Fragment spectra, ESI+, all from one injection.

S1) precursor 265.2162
• [55.0541, 25%] C4H7+
• [67.0540, 100%] C5H7+
• [79.0540, 17%] C6H7+
• [81.0697, 99%] C6H9+
• [93.0697, 24%] C7H9+
• [95.0854, 85%] C7H11+
• [107.0854, 13%] C8H11+
• [109.1010, 56%] C8H13+
• [121.1011, 16%] C9H13+
• [123.1167, 20%] C9H15+
-> Composition C17H29O2+; not identified further. Likely class: Fatty Acyls. (p = 1.00). RT 387 s.

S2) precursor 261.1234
• [68.0492, 22%] C4H6N+
• [70.0649, 40%] C4H8N+
• [86.0598, 37%] C4H8NO+
• [98.0599, 9%] C5H8NO+
• [107.0489, 15%] C7H7O+
• [114.0549, 20%] C5H8NO2+
• [120.0807, 100%] C8H10N+
• [136.0650, 6%]
• [136.0756, 35%] C8H10NO+
• [261.1260, 8%] precursor
-> Composition C14H17N2O3+; not identified further. (p = 1.00). RT 397 s.

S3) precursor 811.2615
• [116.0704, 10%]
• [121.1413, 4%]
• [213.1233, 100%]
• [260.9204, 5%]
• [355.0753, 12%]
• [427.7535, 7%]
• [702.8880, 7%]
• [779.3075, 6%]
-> Unassigned. RT 405 s.

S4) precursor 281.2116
• [57.0335, 5%] C3H5O+
• [67.0540, 45%] C5H7+
• [81.0696, 16%] C6H9+
• [91.0540, 5%] C7H7+
• [93.0695, 10%] C7H9+
• [95.0853, 14%] C7H11+
• [107.0853, 5%] C8H11+
• [109.1010, 100%] C8H13+
• [137.0957, 5%] C9H13O+
• [139.9431, 4%]
-> Composition C17H29O3+; not identified further. (p = 0.98). RT 401 s.

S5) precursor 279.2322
• [67.0540, 65%] C5H7+
• [69.0696, 23%] C5H9+
• [79.0540, 23%] C6H7+
• [81.0697, 80%] C6H9+
• [93.0697, 22%] C7H9+
• [95.0853, 100%] C7H11+
• [107.0853, 20%] C8H11+
• [109.1011, 69%] C8H13+
• [123.1169, 26%] C9H15+
• [219.0573, 81%]
-> Composition C18H31O2+; not identified further. (p = 1.00). RT 405 s.

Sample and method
Source: Amycolatopsis japonicum
Instrument: Orbitrap ID-X
Preparation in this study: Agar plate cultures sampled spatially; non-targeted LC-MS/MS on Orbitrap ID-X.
Setting: agar plate
Genotype: EDDS gene deletion mutant
Data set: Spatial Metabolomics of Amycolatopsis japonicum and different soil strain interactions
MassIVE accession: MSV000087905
